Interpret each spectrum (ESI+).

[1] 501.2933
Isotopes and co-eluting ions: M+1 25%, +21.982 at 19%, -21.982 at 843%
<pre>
pk 70.0652 21 C4H8N+
pk 84.0443 12 C4H6NO+
pk 84.0808 17 C5H10N+
pk 86.0965 11 C5H12N+
pk 110.0713 27
pk 129.1024 12 C6H13N2O+
pk 201.1234 11 C9H17N2O3+
pk 339.1907 7 C17H27N2O5+
pk 356.2207 21 C20H31NNaO3+
pk 357.2040 8 C20H30NaO4+
pk 374.2289 13
pk 439.2943 14 C25H40N2NaO3+ loss of CH2O3
pk 457.3052 36 C25H42N2NaO4+ loss of CO2
pk 501.2935 100 C26H42N2NaO6+ precursor
</pre>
Composition C26H42N2NaO6+; not identified further. Another ion of the same compound would help confirm this. Eluted at 372 s. CE 32.

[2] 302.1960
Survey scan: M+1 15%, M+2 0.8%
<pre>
pk 60.0810 7 C3H10N+
pk 81.0700 34 C6H9+
pk 85.0285 9 C4H5O2+
pk 99.0805 57 C6H11O+
pk 141.0904 2
pk 144.1021 3 C7H14NO2+
pk 145.0495 2
pk 159.1015 3 C8H15O3+
pk 243.1230 10 C12H19O5+ loss of C3H9N
pk 302.1962 100 C15H28NO5+ precursor
</pre>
Ion C15H28NO5+, likely [M+H]+ of C15H27NO5; structure open. Eluted at 373 s. CE 32.
Candidates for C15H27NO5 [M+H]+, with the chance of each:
- CC1CCCC(CC(=O)OC(CC(=O)[O-])C[N+](C)(C)C)O1 (in silico) (12%)
- CCC1CCC(CC(=O)OC(CC(=O)[O-])C[N+](C)(C)C)O1 (in silico) (3%)
- not listed (85%)

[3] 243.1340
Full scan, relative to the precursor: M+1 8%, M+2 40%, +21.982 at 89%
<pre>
pk 69.0702 7 C5H9+
pk 81.0699 19 C6H9+
pk 84.0447 16 C4H6NO+
pk 85.0286 6 C4H5O2+
pk 99.0807 21 C6H11O+
pk 101.0713 5 C4H9N2O+
pk 104.1070 8 C5H14NO+
pk 110.0718 5
pk 114.0913 12 C6H12NO+
pk 129.0661 15 C5H9N2O2+
pk 130.0501 100 C5H8NO3+
pk 147.0770 19 C5H11N2O3+ loss of C6H8O
pk 184.9131 7
pk 229.0040 8
</pre>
Ion C11H19N2O4+, likely [M+H]+ of C11H18N2O4; structure open. Likely class: Carboxylic acids and derivatives. Eluted at 374 s. CE 32.

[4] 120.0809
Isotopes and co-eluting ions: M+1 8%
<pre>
pk 74.0600 1
pk 84.9593 1
pk 88.9524 1
pk 91.0541 1 C7H7+ loss of CH3N
pk 93.0129 1
pk 93.0702 6 C7H9+ loss of HCN
pk 103.0544 22 C8H7+ loss of NH3
pk 104.0575 1
pk 104.9480 1
pk 111.0226 1
pk 118.0656 1
pk 120.0809 100 C8H10N+ precursor
</pre>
Composition C8H10N+; not identified further. Eluted at 375 s. CE 32.

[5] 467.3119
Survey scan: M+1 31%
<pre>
pk 70.0653 46 C4H8N+
pk 72.0809 8 C4H10N+
pk 84.0445 13 C4H6NO+
pk 84.0807 10 C5H10N+
pk 110.0716 12
pk 129.1026 8 C6H13N2O+
pk 223.1446 10 C12H19N2O2+
pk 334.2393 10
pk 352.2483 23 C20H34NO4+
pk 423.3217 7 C24H43N2O4+ loss of CO2
pk 431.2908 8 C25H39N2O4+ loss of 2 H2O
pk 449.3013 100 C25H41N2O5+ loss of H2O
pk 450.2874 17
pk 467.3129 92 C25H43N2O6+ precursor
</pre>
Best ion formula, uncertain: C25H43N2O6+. Eluted at 375 s. CE 32.

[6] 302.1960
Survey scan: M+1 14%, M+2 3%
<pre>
pk 60.0811 5 C3H10N+
pk 81.0700 29 C6H9+
pk 85.0284 9 C4H5O2+
pk 99.0806 56 C6H11O+
pk 141.0910 3 C8H13O2+
pk 144.1022 2 C7H14NO2+
pk 145.0501 3 C6H9O4+
pk 159.1013 3 C8H15O3+
pk 216.0808 2
pk 243.1227 10 C12H19O5+ loss of C3H9N
pk 302.1964 100 C15H28NO5+ precursor
</pre>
Composition C15H28NO5+; not identified further. Eluted at 378 s. CE 32.

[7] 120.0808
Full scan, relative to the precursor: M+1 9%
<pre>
pk 56.0497 1
pk 74.0596 1
pk 84.9595 2
pk 88.9528 2
pk 91.0546 2 C7H7+ loss of CH3N
pk 93.0702 6 C7H9+ loss of HCN
pk 103.0542 21 C8H7+ loss of NH3
pk 104.0574 1
pk 104.9479 2
pk 106.9633 1
pk 120.0809 100 C8H10N+ precursor
</pre>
Composition C8H10N+; not identified further. Eluted at 379 s. CE 32.

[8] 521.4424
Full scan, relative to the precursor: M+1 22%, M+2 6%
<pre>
pk 70.0654 6 C4H8N+
pk 84.0809 24 C5H10N+
pk 98.0965 13 C6H12N+
pk 110.0715 17 C5H8N3+
pk 112.1122 52 C7H14N+
pk 129.1386 27 C7H17N2+
pk 156.0768 12 C6H10N3O2+
pk 207.1392 5
pk 303.2302 13 C18H29N3O+•
pk 376.2852 8 C23H38NO3+
pk 393.3119 21 C23H41N2O3+
pk 447.3561 12
pk 503.4326 5 C30H55N4O2+ loss of H2O
pk 521.4432 100 C30H57N4O3+ precursor
</pre>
C30H57N4O3+ fits the precursor and fragments; [M+H]+ of C30H56N4O3. Structure not assigned. Eluted at 381 s. CE 32.

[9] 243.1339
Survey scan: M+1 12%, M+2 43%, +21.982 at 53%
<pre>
pk 69.0701 4 C5H9+
pk 70.0653 7 C4H8N+
pk 72.0810 6 C4H10N+
pk 84.0444 47 C4H6NO+
pk 86.0964 65 C5H12N+
pk 110.0718 4
pk 116.0703 8 C5H10NO2+
pk 129.0659 23 C5H9N2O2+
pk 132.1019 43 C6H14NO2+
pk 184.9130 5
pk 197.1287 100 C10H17N2O2+ loss of CH2O2
pk 229.0000 7
pk 239.1502 6
pk 243.1336 18 C11H19N2O4+ precursor
</pre>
Level 3: related to the [M+H]+ ion of Pyroglutamylvaline, CC(C)C(NC(=O)C1CCC(=O)N1)C(=O)O, with +CH2 (+14.0157 Da). Likely C11H18N2O4, observed as [M+H]+. Reads as one more CH2 (methylated form or homolog). The formula is firmer than the structure. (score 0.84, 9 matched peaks). Eluted at 382 s. CE 32.

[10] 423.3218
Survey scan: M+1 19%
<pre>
pk 70.0652 2 C4H8N+
pk 72.0807 11 C4H10N+
pk 81.0697 2 C6H9+
pk 84.0446 2 C4H6NO+
pk 84.0810 3 C5H10N+
pk 110.0718 7
pk 162.1277 2 C11H16N+
pk 222.1502 3
pk 236.1630 9
pk 290.2105 5 C18H28NO2+
pk 334.2397 7
pk 352.2480 23 C20H34NO4+ loss of C4H9N
pk 406.2953 19 C24H40NO4+ loss of NH3
pk 423.3218 100 C24H43N2O4+ precursor
</pre>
Composition C24H43N2O4+; not identified further. Eluted at 382 s. CE 32.

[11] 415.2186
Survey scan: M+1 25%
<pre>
pk 70.0654 8 C4H8N+
pk 84.0443 5 C4H6NO+
pk 84.0810 4 C5H10N+
pk 86.0965 100 C5H12N+
pk 116.0707 79 C5H10NO2+
pk 141.0666 5 C6H9N2O2+
pk 159.0771 16 C6H11N2O3+
pk 169.0611 13 C7H9N2O3+
pk 187.0718 49 C7H11N2O4+
pk 229.1552 8 C11H21N2O3+
pk 254.1499 6 C12H20N3O3+
pk 272.1606 9 C12H22N3O4+
pk 300.1566 19
pk 332.2243 4
</pre>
Ion C18H31N4O7+, likely [M+H]+ of C18H30N4O7; structure open. Eluted at 383 s. CE 32.

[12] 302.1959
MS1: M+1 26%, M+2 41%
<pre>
pk 60.0809 5 C3H10N+
pk 81.0702 16 C6H9+
pk 85.0285 36 C4H5O2+
pk 95.0850 4 C7H11+
pk 99.0803 32 C6H11O+
pk 114.0554 5 C5H8NO2+
pk 116.0697 6
pk 141.0904 9 C8H13O2+
pk 144.0800 5 C10H10N+
pk 159.0919 28
pk 170.0593 7
pk 243.1229 5 C12H19O5+ loss of C3H9N
pk 285.1225 18
pk 302.1967 100 C15H28NO5+ precursor
</pre>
[M+H]+ of CAR 8:1;O, C15H27NO5 (rule-based lipid annotation). Eluted at 383 s. CE 32.

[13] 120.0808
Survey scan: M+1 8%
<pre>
pk 58.9432 1
pk 74.0600 2
pk 84.9594 2
pk 88.9528 2
pk 91.0537 1 C7H7+ loss of CH3N
pk 93.0699 6 C7H9+ loss of HCN
pk 103.0543 21 C8H7+ loss of NH3
pk 104.9478 2
pk 106.9638 1
pk 111.0233 2
pk 120.0809 100 C8H10N+ precursor
</pre>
Composition C8H10N+; not identified further. Eluted at 384 s. CE 32.

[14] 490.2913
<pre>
pk 84.0445 90 C4H6NO+
pk 84.0806 12 C5H10N+
pk 86.0964 100 C5H12N+
pk 88.0395 9 C3H6NO2+
pk 101.0711 32 C4H9N2O+
pk 110.0714 55 C5H8N3+
pk 129.0661 6 C5H9N2O2+
pk 129.1021 17 C6H13N2O+
pk 132.1017 18 C6H14NO2+
pk 158.0931 6 C6H12N3O2+
pk 201.1233 46 C9H17N2O3+
pk 229.1193 8 C10H17N2O4+
pk 446.3009 36 C25H40N3O4+ loss of CO2
pk 490.2870 22 C26H40N3O6+ precursor
</pre>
Composition C26H40N3O6+; not identified further. Possibly formed in the source. Eluted at 384 s. CE 32.

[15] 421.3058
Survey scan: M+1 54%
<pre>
pk 72.0809 12 C4H10N+
pk 81.0702 8 C6H9+
pk 84.0807 5 C5H10N+
pk 99.0804 4 C6H11O+
pk 110.0715 6
pk 148.1121 4 C10H14N+
pk 160.1122 4 C11H14N+
pk 161.1196 10 C11H15N+•
pk 234.1482 21 C14H20NO2+
pk 288.1950 5 C18H26NO2+
pk 305.2224 5 C18H29N2O2+
pk 350.2350 11
pk 404.2799 17 C24H38NO4+ loss of NH3
pk 421.3082 100 C24H41N2O4+ precursor
</pre>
Best ion formula, uncertain: C24H41N2O4+. Eluted at 385 s. CE 32.

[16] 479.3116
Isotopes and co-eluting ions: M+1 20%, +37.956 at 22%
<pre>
pk 84.0808 4 C5H10N+
pk 86.0965 1 C5H12N+
pk 108.0811 2 C7H10N+
pk 178.1226 2 C11H16NO+
pk 192.1387 5 C12H18NO+
pk 193.1716 1
pk 223.1445 3 C12H19N2O2+
pk 237.1599 7 C13H21N2O2+
pk 332.2214 1
pk 350.2334 6 C20H32NO4+
pk 416.2806 1 C25H38NO4+ loss of CH5NO2
pk 434.2900 30 C25H40NO5+ loss of CH3NO
pk 435.3200 1
pk 479.3119 100 C26H43N2O6+ precursor
</pre>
Composition C26H43N2O6+; not identified further. Eluted at 387 s. CE 32.

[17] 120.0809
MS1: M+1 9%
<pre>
pk 55.9346 1
pk 56.0499 2 C3H6N+ loss of C5H4
pk 74.0602 3
pk 84.9599 4
pk 88.9530 3
pk 91.0543 2 C7H7+ loss of CH3N
pk 93.0127 2
pk 93.0700 7 C7H9+ loss of HCN
pk 97.0077 1
pk 103.0543 21 C8H7+ loss of NH3
pk 104.9485 6
pk 106.9639 4
pk 111.0232 4
pk 120.0808 100 C8H10N+ precursor
</pre>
Composition C8H10N+; not identified further. Eluted at 388 s. CE 32.

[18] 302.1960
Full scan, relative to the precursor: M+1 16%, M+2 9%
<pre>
pk 60.0811 8 C3H10N+
pk 71.0858 6 C5H11+
pk 81.0699 8 C6H9+
pk 85.0285 62 C4H5O2+
pk 95.0855 6 C7H11+
pk 99.0808 9 C6H11O+
pk 123.0805 6 C8H11O+
pk 144.1029 4 C7H14NO2+
pk 145.0493 4 C6H9O4+
pk 159.0919 20
pk 170.0595 5
pk 225.1105 5
pk 285.1234 14
pk 302.1967 100 C15H28NO5+ precursor
</pre>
CAR 8:1;O, C15H27NO5, [M+H]+; acylcarnitine by its class-specific fragments. Eluted at 394 s. CE 32.

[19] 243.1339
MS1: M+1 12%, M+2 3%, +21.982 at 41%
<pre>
pk 84.0445 75 C4H6NO+
pk 86.0965 100 C5H12N+
pk 129.0662 8 C5H9N2O2+
pk 132.1021 98 C6H14NO2+
pk 141.0659 8 C6H9N2O2+
pk 197.1287 95 C10H17N2O2+ loss of CH2O2
pk 225.1234 6 C11H17N2O3+ loss of H2O
pk 243.1338 30 C11H19N2O4+ precursor
</pre>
Composition C11H19N2O4+; not identified further. Eluted at 398 s. CE 32.

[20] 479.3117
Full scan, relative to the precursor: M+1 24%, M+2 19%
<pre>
pk 84.0809 7 C5H10N+
pk 86.0965 2 C5H12N+
pk 110.0719 1
pk 136.0768 2 C8H10NO+
pk 192.1387 4 C12H18NO+
pk 223.1466 2
pk 237.1602 6 C13H21N2O2+
pk 332.2233 2 C20H30NO3+
pk 350.2328 3 C20H32NO4+
pk 416.2805 5 C25H38NO4+ loss of CH5NO2
pk 434.2904 22 C25H40NO5+ loss of CH3NO
pk 435.3218 2 C25H43N2O4+ loss of CO2
pk 461.3011 4 C26H41N2O5+ loss of H2O
pk 479.3119 100 C26H43N2O6+ precursor
</pre>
Composition C26H43N2O6+; not identified further. Likely class: Carboxylic acids and derivatives. Eluted at 401 s. CE 32.

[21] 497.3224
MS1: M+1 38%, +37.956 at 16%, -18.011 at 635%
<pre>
pk 70.0653 10 C4H8N+
pk 72.0808 12 C4H10N+
pk 84.0447 10 C4H6NO+
pk 84.0809 49 C5H10N+
pk 86.0965 23 C5H12N+
pk 110.0716 26
pk 129.1028 10 C6H13N2O+
pk 130.0867 53 C6H12NO2+
pk 147.1132 20 C6H15N2O2+
pk 201.1229 12 C9H17N2O3+
pk 217.1228 17 C14H17O2+
pk 257.1860 100 C13H25N2O3+
pk 275.1966 53 C13H27N2O4+
pk 497.3234 40 C26H45N2O7+ precursor
</pre>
Best ion formula, uncertain: C26H45N2O7+. Another ion of the same compound would help confirm this. Eluted at 401 s. CE 32.

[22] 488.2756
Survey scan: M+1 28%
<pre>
pk 70.0653 4
pk 81.0699 5 C6H9+
pk 82.0526 7
pk 95.0609 7 C5H7N2+
pk 107.0728 11 C7H9N+•
pk 108.0809 10 C7H10N+
pk 110.0715 10 C5H8N3+
pk 188.1185 13 C11H14N3+
pk 200.1179 16 C12H14N3+
pk 201.1262 21 C12H15N3+•
pk 202.1330 9 C12H16N3+
pk 328.2018 41 C19H26N3O2+
pk 444.2858 100 C25H38N3O4+ loss of CO2
pk 488.2759 61 C26H38N3O6+ precursor
</pre>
Composition C26H38N3O6+; not identified further. Another ion of the same compound would help confirm this. Eluted at 402 s. CE 32.

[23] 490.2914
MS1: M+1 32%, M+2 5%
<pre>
pk 81.0698 8 C6H9+
pk 83.0604 3
pk 84.0441 4
pk 84.0808 3
pk 86.0963 7 C5H12N+
pk 95.0604 12 C5H7N2+
pk 110.0714 17 C5H8N3+
pk 129.1029 4 C6H13N2O+
pk 201.1246 7
pk 236.1640 12 C14H22NO2+
pk 330.2173 68 C19H28N3O2+
pk 428.2915 5 C25H38N3O3+ loss of CH2O3
pk 446.3010 100 C25H40N3O4+ loss of CO2
pk 490.2917 67 C26H40N3O6+ precursor
</pre>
Composition C26H40N3O6+; not identified further. Possibly formed in the source. Eluted at 404 s. CE 32.

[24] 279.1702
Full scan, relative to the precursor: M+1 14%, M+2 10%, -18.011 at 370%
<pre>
pk 69.0699 5 C5H9+
pk 81.0702 4
pk 86.0965 100 C5H12N+
pk 120.0809 5 C8H10N+
pk 149.0239 19 C8H5O3+
pk 166.0873 9 C9H12NO2+
pk 208.8835 4
pk 233.2705 2
pk 236.8786 3
pk 264.8699 3
pk 279.1735 7 C15H23N2O3+ precursor
</pre>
Ion C15H23N2O3+, likely [M+H]+ of C15H22N2O3; structure open. Eluted at 407 s. CE 32.
Candidates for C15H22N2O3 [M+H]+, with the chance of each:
- H-Ile-Phe, CCC(C)C(N)C(=O)NC(Cc1ccccc1)C(=O)O (17%)
- H-Leu-Phe-OH, CC(C)CC(N)C(=O)NC(Cc1ccccc1)C(=O)O (6%)
- not listed (77%)

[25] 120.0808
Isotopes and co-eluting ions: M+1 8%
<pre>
pk 55.9348 1
pk 58.9434 1
pk 74.0601 2
pk 78.9976 1
pk 84.9598 3
pk 88.9527 4
pk 91.0544 2 C7H7+ loss of CH3N
pk 93.0124 1
pk 93.0696 6 C7H9+ loss of HCN
pk 103.0543 19 C8H7+ loss of NH3
pk 104.9484 5
pk 106.9638 3
pk 111.0231 2
pk 120.0808 100 C8H10N+ precursor
</pre>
Composition C8H10N+; not identified further. Possibly formed in the source. Eluted at 407 s. CE 32.

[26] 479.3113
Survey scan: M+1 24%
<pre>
pk 84.0808 4 C5H10N+
pk 86.0963 2 C5H12N+
pk 108.0809 1 C7H10N+
pk 110.0713 2
pk 192.1382 2 C12H18NO+
pk 223.1449 2 C12H19N2O2+
pk 237.1599 4 C13H21N2O2+
pk 350.2328 4 C20H32NO4+
pk 363.2276 2 C20H31N2O4+
pk 416.2814 1 C25H38NO4+ loss of CH5NO2
pk 434.2899 22 C25H40NO5+ loss of CH3NO
pk 435.3195 2
pk 461.3017 2 C26H41N2O5+ loss of H2O
pk 479.3117 100 C26H43N2O6+ precursor
</pre>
Composition C26H43N2O6+; not identified further. Eluted at 410 s. CE 32.

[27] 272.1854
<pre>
pk 60.0811 5 C3H10N+
pk 83.0857 4 C6H11+
pk 85.0285 100 C4H5O2+
pk 111.0804 12 C7H11O+
pk 129.0911 6 C7H13O2+
pk 144.1022 3
pk 157.0496 4
pk 202.9129 8
pk 203.8809 3
pk 213.1122 37 C11H17O4+ loss of C3H9N
pk 230.9078 5
pk 257.9052 4
pk 258.9010 9
pk 272.1856 85 C14H26NO4+ precursor
</pre>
Composition C14H26NO4+; not identified further. Eluted at 413 s. CE 32.

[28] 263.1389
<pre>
pk 105.0698 15 C8H9+
pk 116.0707 100 C5H10NO2+
pk 120.0809 85 C8H10N+
pk 121.0643 12 C8H9O+
pk 143.0862 16 C11H11+
pk 145.1018 35 C11H13+
pk 147.0810 16 C10H11O+
pk 159.1157 11
pk 185.1322 33
pk 187.1109 17 C13H15O+ loss of CH4N2O2
pk 203.1437 12
pk 205.1222 35 C13H17O2+ loss of CH2N2O
pk 227.1442 23
pk 245.1535 65
</pre>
Composition C14H19N2O3+; not identified further. Another ion of the same compound would help confirm this. Eluted at 413 s. CE 32.

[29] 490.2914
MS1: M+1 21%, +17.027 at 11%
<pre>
pk 83.0586 2
pk 84.0442 4
pk 84.0789 4
pk 95.0608 7 C5H7N2+
pk 110.0713 18 C5H8N3+
pk 129.1005 3
pk 136.0752 3
pk 236.1633 3
pk 316.2026 6 C18H26N3O2+
pk 330.2159 9
pk 352.2485 2
pk 428.2898 6 C25H38N3O3+ loss of CH2O3
pk 446.3011 100 C25H40N3O4+ loss of CO2
pk 490.2912 54 C26H40N3O6+ precursor
</pre>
Composition C26H40N3O6+; not identified further. Possibly formed in the source. Eluted at 413 s. CE 32.

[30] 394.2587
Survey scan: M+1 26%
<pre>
pk 110.0712 1
pk 114.1036 1
pk 137.0829 1
pk 138.0914 8 C8H12NO+
pk 139.0976 1
pk 150.0930 1
pk 152.1071 16 C9H14NO+
pk 156.0770 1
pk 178.1217 1
pk 264.1595 2 C15H22NO3+
pk 267.1825 1
pk 280.1909 1 C16H26NO3+
pk 376.2491 2 C22H34NO4+ loss of H2O
pk 394.2590 100 C22H36NO5+ precursor
</pre>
Composition C22H36NO5+; not identified further. Eluted at 414 s. CE 32.

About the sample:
Sample origin: Homo sapiens
Acquired on: Thermo Q Exactive HF-X Orbitrap
Study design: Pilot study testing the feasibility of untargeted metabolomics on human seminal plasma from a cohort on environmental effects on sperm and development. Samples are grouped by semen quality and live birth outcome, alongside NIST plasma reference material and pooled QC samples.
Material: seminal plasma
Clinical group: normal semen quality
Birth outcome: Live birth
Sample: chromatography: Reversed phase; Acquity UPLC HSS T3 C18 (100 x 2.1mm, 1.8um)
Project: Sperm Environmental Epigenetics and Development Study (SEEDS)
